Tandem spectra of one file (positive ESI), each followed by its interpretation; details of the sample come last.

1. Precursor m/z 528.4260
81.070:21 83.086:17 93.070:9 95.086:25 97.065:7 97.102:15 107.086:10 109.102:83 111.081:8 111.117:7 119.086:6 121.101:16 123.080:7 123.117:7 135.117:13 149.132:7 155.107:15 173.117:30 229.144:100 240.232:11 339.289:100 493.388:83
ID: Ion C30H58NO6+, likely [M+NH4]+ of C30H54O6; structure open. Class: Glycerolipids. Confidence 0.99. RT 397 s.
Peak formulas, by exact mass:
493.388 = C30H53O5+ loss of H2O + NH3
339.289 = C21H39O3+
240.232 = C15H30NO+
229.144 = C12H21O4+
173.117 = C9H17O3+
155.107 = C9H15O2+
149.132 = C11H17+
135.117 = C10H15+
123.117 = C9H15+
123.080 = C8H11O+
121.101 = C9H13+
119.086 = C9H11+
111.117 = C8H15+
111.081 = C7H11O+
109.102 = C8H13+
107.086 = C8H11+
97.102 = C7H13+
97.065 = C6H9O+
95.086 = C7H11+
93.070 = C7H9+
83.086 = C6H11+
81.070 = C6H9+

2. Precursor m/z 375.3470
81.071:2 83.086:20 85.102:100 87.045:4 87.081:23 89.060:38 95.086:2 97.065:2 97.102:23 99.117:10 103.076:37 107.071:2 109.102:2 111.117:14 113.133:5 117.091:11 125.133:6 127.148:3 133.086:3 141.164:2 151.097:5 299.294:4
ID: Ion C22H47O4+, likely [M+H]+ of C22H46O4; structure open. Confidence 0.97. RT 406 s.
Ranked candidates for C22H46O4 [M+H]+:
2-[2-(2-hexadecoxyethoxy)ethoxy]ethanol, CCCCCCCCCCCCCCCCOCCOCCOCCO 0.08
CCCCCCCCCCCCCOCC(C)OCC(C)OCC(C)O (in silico) 0.05
other 0.87
Peak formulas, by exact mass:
299.294 = C19H39O2+ loss of C3H8O2
151.097 = C6H15O4+
125.133 = C9H17+
117.091 = C6H13O2+
113.133 = C8H17+
111.117 = C8H15+
103.076 = C5H11O2+
99.117 = C7H15+
97.102 = C7H13+
87.081 = C5H11O+
85.102 = C6H13+
83.086 = C6H11+

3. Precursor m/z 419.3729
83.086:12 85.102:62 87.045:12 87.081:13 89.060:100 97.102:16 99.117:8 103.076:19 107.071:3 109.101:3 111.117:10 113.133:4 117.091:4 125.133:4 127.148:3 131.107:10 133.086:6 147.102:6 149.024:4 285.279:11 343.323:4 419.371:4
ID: Ion C24H51O5+, likely [M+H]+ of C24H50O5; structure open. Class: Organooxygen compounds. Confidence 0.95. RT 401 s.
Ranked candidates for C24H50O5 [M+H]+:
CCCCCCCCCCCCOCC(C)OCC(C)OCC(C)OCC(C)O 0.24
CCCCCCCCCCCCCCOCC(C)OCC(C)OCCOCCO 0.16
other 0.60
Peak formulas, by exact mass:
419.371 = precursor
285.279 = C18H37O2+
147.102 = C7H15O3+
131.107 = C7H15O2+
125.133 = C9H17+
113.133 = C8H17+
111.117 = C8H15+
103.076 = C5H11O2+
99.117 = C7H15+
97.102 = C7H13+
87.081 = C5H11O+
87.045 = C4H7O2+
85.102 = C6H13+
83.086 = C6H11+

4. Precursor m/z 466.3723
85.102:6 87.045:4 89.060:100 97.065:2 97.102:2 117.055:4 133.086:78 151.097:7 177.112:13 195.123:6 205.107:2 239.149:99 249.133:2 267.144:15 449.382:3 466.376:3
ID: Ion C24H52NO7+, likely [M+NH4]+ of C24H48O7; structure open. Class: Carboxylic acids and derivatives. Confidence 0.94. RT 392 s.
Peak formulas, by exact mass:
466.376 = precursor
267.144 = C11H23O7+
239.149 = C10H23O6+
195.123 = C8H19O5+
151.097 = C6H15O4+
85.102 = C6H13+

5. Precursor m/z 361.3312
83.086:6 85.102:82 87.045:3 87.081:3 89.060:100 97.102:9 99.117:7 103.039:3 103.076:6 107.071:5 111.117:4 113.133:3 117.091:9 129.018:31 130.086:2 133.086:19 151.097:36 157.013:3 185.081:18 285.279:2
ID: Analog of Triethylene Glycol Monododecyl Ether (CCCCCCCCCCCCOCCOCCOCCO); mass difference +42.0470, +C3H6. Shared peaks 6, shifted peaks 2. Formula C21H44O4, [M+H]+. The scaffold is a hypothesis. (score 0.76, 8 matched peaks). RT 389 s.
Peak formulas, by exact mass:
151.097 = C6H15O4+
113.133 = C8H17+
107.071 = C4H11O3+
99.117 = C7H15+
97.102 = C7H13+
85.102 = C6H13+

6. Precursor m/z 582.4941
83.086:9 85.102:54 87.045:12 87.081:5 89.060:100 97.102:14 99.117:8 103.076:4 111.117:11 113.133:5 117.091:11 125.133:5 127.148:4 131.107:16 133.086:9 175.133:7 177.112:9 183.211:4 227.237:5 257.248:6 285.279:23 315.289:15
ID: Ion C31H68NO8+, likely [M+NH4]+ of C31H64O8; structure open. Class: Organooxygen compounds. Confidence 0.93. RT 408 s.
Peak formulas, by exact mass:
315.289 = C19H39O3+
285.279 = C18H37O2+
257.248 = C16H33O2+
227.237 = C15H31O+
175.133 = C9H19O3+
131.107 = C7H15O2+
125.133 = C9H17+
117.091 = C6H13O2+
113.133 = C8H17+
111.117 = C8H15+
99.117 = C7H15+
97.102 = C7H13+
87.081 = C5H11O+
87.045 = C4H7O2+
85.102 = C6H13+
83.086 = C6H11+

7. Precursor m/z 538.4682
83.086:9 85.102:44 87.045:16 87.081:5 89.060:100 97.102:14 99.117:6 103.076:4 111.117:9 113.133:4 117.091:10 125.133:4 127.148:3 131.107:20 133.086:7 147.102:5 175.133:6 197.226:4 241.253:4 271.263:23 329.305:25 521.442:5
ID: Ion C29H64NO7+, likely [M+NH4]+ of C29H60O7; structure open. Class: Organooxygen compounds. Confidence 0.96. RT 409 s.
Peak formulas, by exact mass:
521.442 = C29H61O7+ loss of NH3
271.263 = C17H35O2+
175.133 = C9H19O3+
147.102 = C7H15O3+
131.107 = C7H15O2+
125.133 = C9H17+
117.091 = C6H13O2+
113.133 = C8H17+
111.117 = C8H15+
103.076 = C5H11O2+
99.117 = C7H15+
97.102 = C7H13+
87.081 = C5H11O+
87.045 = C4H7O2+
85.102 = C6H13+
83.086 = C6H11+

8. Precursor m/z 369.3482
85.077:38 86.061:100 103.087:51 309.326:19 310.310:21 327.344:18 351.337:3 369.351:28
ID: Ion C22H45N2O2+, likely [M+H]+ of C22H44N2O2; structure open. Confidence 0.98. RT 388 s.
Ranked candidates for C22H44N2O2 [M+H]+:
CCCCCCCCCCCCCCCCCC(=O)NCCNC(C)=O (in silico) 0.17
other 0.83
Peak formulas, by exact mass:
369.351 = precursor
310.310 = C20H40NO+ loss of C2H5NO
309.326 = C20H41N2+ loss of C2H4O2
103.087 = C4H11N2O+
86.061 = C4H8NO+
85.077 = C4H9N2+

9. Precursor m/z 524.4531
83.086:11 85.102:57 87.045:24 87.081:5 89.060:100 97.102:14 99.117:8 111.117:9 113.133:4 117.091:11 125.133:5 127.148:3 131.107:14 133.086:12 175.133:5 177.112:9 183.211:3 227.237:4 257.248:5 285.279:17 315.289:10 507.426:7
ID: Ion C28H62NO7+, likely [M+NH4]+ of C28H58O7; structure open. Class: Organooxygen compounds. Confidence 0.97. RT 396 s.
Peak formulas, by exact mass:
507.426 = C28H59O7+ loss of NH3
285.279 = C18H37O2+
257.248 = C16H33O2+
175.133 = C9H19O3+
131.107 = C7H15O2+
125.133 = C9H17+
117.091 = C6H13O2+
113.133 = C8H17+
111.117 = C8H15+
99.117 = C7H15+
97.102 = C7H13+
87.081 = C5H11O+
87.045 = C4H7O2+
85.102 = C6H13+
83.086 = C6H11+

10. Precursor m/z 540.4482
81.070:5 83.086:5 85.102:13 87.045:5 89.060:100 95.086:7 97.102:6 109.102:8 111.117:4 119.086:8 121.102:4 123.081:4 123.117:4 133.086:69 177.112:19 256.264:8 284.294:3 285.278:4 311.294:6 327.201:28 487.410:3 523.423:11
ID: Ion C28H62NO8+, likely [M+NH4]+ of C28H58O8; structure open. Class: Organooxygen compounds. Confidence 0.95. RT 397 s.
Ranked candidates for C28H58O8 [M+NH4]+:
CCCCCCCCCCCCCCOCCOCCOCCOCCOCCOCCOCCO 0.52
other 0.48
Peak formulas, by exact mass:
523.423 = C28H59O8+ loss of NH3
327.201 = C14H31O8+
285.278 = C18H37O2+
256.264 = C16H34NO+
123.117 = C9H15+
119.086 = C9H11+
111.117 = C8H15+
109.102 = C8H13+
97.102 = C7H13+
95.086 = C7H11+
87.045 = C4H7O2+
85.102 = C6H13+
83.086 = C6H11+
81.070 = C6H9+

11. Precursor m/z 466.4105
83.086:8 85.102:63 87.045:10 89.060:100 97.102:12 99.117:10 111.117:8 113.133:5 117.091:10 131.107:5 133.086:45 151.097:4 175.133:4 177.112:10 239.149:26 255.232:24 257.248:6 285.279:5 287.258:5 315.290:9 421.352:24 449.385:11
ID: Ion C25H56NO6+, likely [M+NH4]+ of C25H52O6; structure open. Class: Organooxygen compounds. Confidence 0.92. RT 383 s.
Ranked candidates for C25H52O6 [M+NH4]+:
CCCCCCCCCCCCCCCOCCOCCOCCOCCOCCO 0.44
other 0.56
Peak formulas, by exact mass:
449.385 = C25H53O6+ loss of NH3
421.352 = C23H49O6+ loss of C2H7N
255.232 = C16H31O2+
239.149 = C10H23O6+
175.133 = C9H19O3+
151.097 = C6H15O4+
131.107 = C7H15O2+
117.091 = C6H13O2+
113.133 = C8H17+
111.117 = C8H15+
99.117 = C7H15+
97.102 = C7H13+
87.045 = C4H7O2+
85.102 = C6H13+
83.086 = C6H11+

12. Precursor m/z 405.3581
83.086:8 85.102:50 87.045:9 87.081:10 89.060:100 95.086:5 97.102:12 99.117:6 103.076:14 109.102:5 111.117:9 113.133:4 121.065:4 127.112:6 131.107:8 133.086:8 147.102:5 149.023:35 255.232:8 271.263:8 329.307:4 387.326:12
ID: Ion C23H49O5+, likely [M+H]+ of C23H48O5; structure open. Confidence 0.96. RT 383 s.
Ranked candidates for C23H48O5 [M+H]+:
CCCCCCCCCCCCCOCC(C)OCC(C)OCCOCCO 0.26
other 0.74
Peak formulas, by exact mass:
271.263 = C17H35O2+
147.102 = C7H15O3+
131.107 = C7H15O2+
127.112 = C8H15O+
121.065 = C8H9O+
111.117 = C8H15+
109.102 = C8H13+
103.076 = C5H11O2+
99.117 = C7H15+
97.102 = C7H13+
95.086 = C7H11+
87.081 = C5H11O+
87.045 = C4H7O2+
85.102 = C6H13+
83.086 = C6H11+

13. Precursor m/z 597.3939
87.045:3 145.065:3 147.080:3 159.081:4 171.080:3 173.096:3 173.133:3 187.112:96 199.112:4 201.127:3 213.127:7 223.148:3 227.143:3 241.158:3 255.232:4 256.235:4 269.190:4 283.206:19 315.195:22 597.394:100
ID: Composition C40H53O4+; not identified further. Class: Prenol lipids. Confidence 0.98. RT 398 s.
Peak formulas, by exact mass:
597.394 = precursor
315.195 = C20H27O3+
283.206 = C20H27O+
269.190 = C19H25O+
213.127 = C15H17O+
199.112 = C14H15O+
187.112 = C13H15O+

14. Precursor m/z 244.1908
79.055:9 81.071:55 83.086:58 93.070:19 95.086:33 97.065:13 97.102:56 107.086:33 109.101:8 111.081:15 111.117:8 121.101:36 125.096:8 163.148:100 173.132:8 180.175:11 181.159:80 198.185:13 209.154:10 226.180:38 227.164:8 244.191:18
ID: Composition C13H26NO3+; not identified further. Confidence 1.00. RT 403 s.
Peak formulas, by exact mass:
244.191 = precursor
227.164 = C13H23O3+ loss of NH3
226.180 = C13H24NO2+ loss of H2O
209.154 = C13H21O2+ loss of H2O + NH3
198.185 = C12H24NO+ loss of CH2O2
181.159 = C12H21O+ loss of CH5NO2
180.175 = C12H22N+ loss of CH2O2 + H2O
173.132 = C13H17+ loss of H9NO3
163.148 = C12H19+ loss of CH7NO3
125.096 = C8H13O+
121.101 = C9H13+
111.117 = C8H15+
111.081 = C7H11O+
109.101 = C8H13+
107.086 = C8H11+
97.102 = C7H13+
97.065 = C6H9O+
95.086 = C7H11+
93.070 = C7H9+
83.086 = C6H11+
81.071 = C6H9+
79.055 = C6H7+

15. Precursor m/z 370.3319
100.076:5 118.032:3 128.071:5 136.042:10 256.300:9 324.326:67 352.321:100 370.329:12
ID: Ion C22H44NO3+, likely [M+H]+ of C22H43NO3; structure open. Class: Fatty Acyls. Confidence 0.99. RT 378 s.
Ranked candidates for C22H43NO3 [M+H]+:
CCCCCCCCCCCCCCCCCNC(=O)CCCC(=O)O (in silico) 0.10
CCCCCCCCCCCCCCCCN(C)C(=O)CCCC(=O)O (in silico) 0.03
other 0.87
Peak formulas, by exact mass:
370.329 = precursor
352.321 = C22H42NO2+ loss of H2O
324.326 = C21H42NO+ loss of CH2O2
256.300 = C17H38N+
128.071 = C6H10NO2+
100.076 = C5H10NO+

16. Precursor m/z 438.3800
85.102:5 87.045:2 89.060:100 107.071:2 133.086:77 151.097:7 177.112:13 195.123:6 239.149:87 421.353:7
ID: Ion C23H52NO6+, likely [M+NH4]+ of C23H48O6; structure open. Class: Organooxygen compounds. Confidence 0.95. RT 386 s.
Ranked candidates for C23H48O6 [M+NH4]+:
2-[2-[2-[2-(2-tridecoxyethoxy)ethoxy]ethoxy]ethoxy]ethanol, CCCCCCCCCCCCCOCCOCCOCCOCCOCCO 0.22
CCCCCCCCCCCC(C)OCCOCCOCCOCCOCCO (in silico) 0.05
other 0.73
Peak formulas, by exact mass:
421.353 = C23H49O6+ loss of NH3
239.149 = C10H23O6+
195.123 = C8H19O5+
151.097 = C6H15O4+
85.102 = C6H13+

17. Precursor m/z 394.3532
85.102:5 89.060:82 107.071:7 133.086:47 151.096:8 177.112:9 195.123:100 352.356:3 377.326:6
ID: Ion C21H48NO5+, likely [M+NH4]+ of C21H44O5; structure open. Class: Organooxygen compounds. Confidence 0.98. RT 384 s.
Ranked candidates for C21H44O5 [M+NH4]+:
2-[2-[2-(2-tridecoxyethoxy)ethoxy]ethoxy]ethanol, CCCCCCCCCCCCCOCCOCCOCCOCCO 0.13
2-[2-[2-(2-tridecan-7-yloxyethoxy)ethoxy]ethoxy]ethanol, CCCCCCC(CCCCCC)OCCOCCOCCOCCO 0.06
CCCCCCCCCCCC(C)OCCOCCOCCOCCO (in silico) 0.04
other 0.77
Peak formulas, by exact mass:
377.326 = C21H45O5+ loss of NH3
195.123 = C8H19O5+
151.096 = C6H15O4+
107.071 = C4H11O3+
85.102 = C6H13+

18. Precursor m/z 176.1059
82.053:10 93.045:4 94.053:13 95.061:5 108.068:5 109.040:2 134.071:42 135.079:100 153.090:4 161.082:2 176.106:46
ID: Unassigned. RT 405 s.

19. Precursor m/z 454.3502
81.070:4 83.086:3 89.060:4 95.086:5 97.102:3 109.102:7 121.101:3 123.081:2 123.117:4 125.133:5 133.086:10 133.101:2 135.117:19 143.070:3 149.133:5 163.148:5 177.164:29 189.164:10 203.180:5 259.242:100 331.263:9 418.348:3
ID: Ion C26H48NO5+, likely [M+NH4]+ of C26H44O5; structure open. Class: Prenol lipids. Confidence 0.95. RT 375 s.
Ranked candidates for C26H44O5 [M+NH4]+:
CC(C)C1=CC2CCC3C(C)(C(=O)OCCOCCOCCO)CCCC3(C)C2CC1 (in silico) 0.12
other 0.88
Peak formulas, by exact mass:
259.242 = C19H31+
203.180 = C15H23+
189.164 = C14H21+
177.164 = C13H21+
163.148 = C12H19+
149.133 = C11H17+
135.117 = C10H15+
125.133 = C9H17+
123.117 = C9H15+
109.102 = C8H13+
95.086 = C7H11+
81.070 = C6H9+

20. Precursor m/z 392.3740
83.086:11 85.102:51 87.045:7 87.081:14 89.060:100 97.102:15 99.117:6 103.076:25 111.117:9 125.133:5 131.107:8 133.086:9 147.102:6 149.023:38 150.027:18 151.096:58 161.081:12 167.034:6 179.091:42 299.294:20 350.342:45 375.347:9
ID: Ion C22H50NO4+, likely [M+NH4]+ of C22H46O4; structure open. Class: Organooxygen compounds. Confidence 0.94. RT 405 s.
Ranked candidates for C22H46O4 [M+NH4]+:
2-[2-(2-hexadecoxyethoxy)ethoxy]ethanol, CCCCCCCCCCCCCCCCOCCOCCOCCO 0.46
other 0.54
Peak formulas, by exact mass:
375.347 = C22H47O4+ loss of NH3
299.294 = C19H39O2+ loss of C3H11NO2
151.096 = C6H15O4+
147.102 = C7H15O3+
131.107 = C7H15O2+
125.133 = C9H17+
111.117 = C8H15+
103.076 = C5H11O2+
99.117 = C7H15+
97.102 = C7H13+
87.081 = C5H11O+
87.045 = C4H7O2+
85.102 = C6H13+
83.086 = C6H11+

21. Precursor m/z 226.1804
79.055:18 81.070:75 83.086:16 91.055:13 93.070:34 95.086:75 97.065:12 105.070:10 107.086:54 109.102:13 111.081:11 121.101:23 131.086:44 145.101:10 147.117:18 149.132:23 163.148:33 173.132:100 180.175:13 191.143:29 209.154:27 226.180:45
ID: Level 3: related to the [M+H-H2O]+ ion of Brassylic acid, O=C(O)CCCCCCCCCCCC(=O)O, with +HN -O (-0.9840 Da). (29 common, 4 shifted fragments) Ion formula C13H24NO2+. Reads as O replaced by NH (such as acid to amide). The link is tentative. RT 399 s.
Peak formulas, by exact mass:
226.180 = precursor
209.154 = C13H21O2+ loss of NH3
191.143 = C13H19O+ loss of H2O + NH3
180.175 = C12H22N+ loss of CH2O2
173.132 = C13H17+ loss of 2 H2O + NH3
163.148 = C12H19+ loss of CH5NO2
149.132 = C11H17+ loss of C2H7NO2
147.117 = C11H15+ loss of C2H9NO2
145.101 = C11H13+ loss of C2H11NO2
131.086 = C10H11+ loss of C3H13NO2
121.101 = C9H13+
111.081 = C7H11O+
109.102 = C8H13+
107.086 = C8H11+
105.070 = C8H9+
97.065 = C6H9O+
95.086 = C7H11+
93.070 = C7H9+
91.055 = C7H7+
83.086 = C6H11+
81.070 = C6H9+
79.055 = C6H7+

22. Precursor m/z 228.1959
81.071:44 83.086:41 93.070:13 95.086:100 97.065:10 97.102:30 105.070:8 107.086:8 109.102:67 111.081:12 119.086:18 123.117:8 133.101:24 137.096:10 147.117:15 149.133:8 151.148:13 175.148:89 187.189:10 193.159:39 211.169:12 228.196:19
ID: Composition C13H26NO2+; not identified further. Class: Fatty Acyls. Confidence 1.00. RT 405 s.
Peak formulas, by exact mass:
228.196 = precursor
211.169 = C13H23O2+ loss of NH3
193.159 = C13H21O+ loss of H2O + NH3
175.148 = C13H19+ loss of 2 H2O + NH3
151.148 = C11H19+ loss of C2H7NO2
149.133 = C11H17+ loss of C2H9NO2
147.117 = C11H15+ loss of C2H11NO2
133.101 = C10H13+ loss of C3H13NO2
123.117 = C9H15+
119.086 = C9H11+
111.081 = C7H11O+
109.102 = C8H13+
107.086 = C8H11+
105.070 = C8H9+
97.102 = C7H13+
97.065 = C6H9O+
95.086 = C7H11+
93.070 = C7H9+
83.086 = C6H11+
81.071 = C6H9+

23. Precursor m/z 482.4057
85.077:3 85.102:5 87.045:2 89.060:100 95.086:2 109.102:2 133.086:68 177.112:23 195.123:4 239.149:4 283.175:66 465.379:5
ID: Ion C25H56NO7+, likely [M+NH4]+ of C25H52O7; structure open. Class: Organooxygen compounds. Confidence 0.92. RT 385 s.
Ranked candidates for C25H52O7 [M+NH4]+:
CCCCCCCCCCCCCOCCOCCOCCOCCOCCOCCO 0.28
CCCCCCCCCCCC(C)OCCOCCOCCOCCOCCOCCO (in silico) 0.06
other 0.66
Peak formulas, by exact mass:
465.379 = C25H53O7+ loss of NH3
283.175 = C12H27O7+
239.149 = C10H23O6+
195.123 = C8H19O5+
85.102 = C6H13+

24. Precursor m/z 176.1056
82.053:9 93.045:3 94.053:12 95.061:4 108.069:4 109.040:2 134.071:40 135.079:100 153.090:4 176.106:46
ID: No annotation. RT 382 s.

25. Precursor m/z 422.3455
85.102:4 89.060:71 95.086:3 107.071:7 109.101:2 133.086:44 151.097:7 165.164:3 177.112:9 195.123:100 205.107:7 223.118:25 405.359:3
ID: Ion C22H48NO6+, likely [M+NH4]+ of C22H44O6; structure open. Class: Carboxylic acids and derivatives. Confidence 0.92. RT 392 s.
Ranked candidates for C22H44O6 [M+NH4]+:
CCCCCCCCCCCCCOCCOCCOCCOCCOC=O (in silico) 0.12
other 0.88
Peak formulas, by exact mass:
223.118 = C9H19O6+
205.107 = C9H17O5+
195.123 = C8H19O5+
151.097 = C6H15O4+
107.071 = C4H11O3+

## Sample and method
Acquired on: Q Exactive
Sample metadata: run type: blank
Study: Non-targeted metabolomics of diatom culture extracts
Tags: Diatom, Exometabolome, Environmental Metabolomics
Accession: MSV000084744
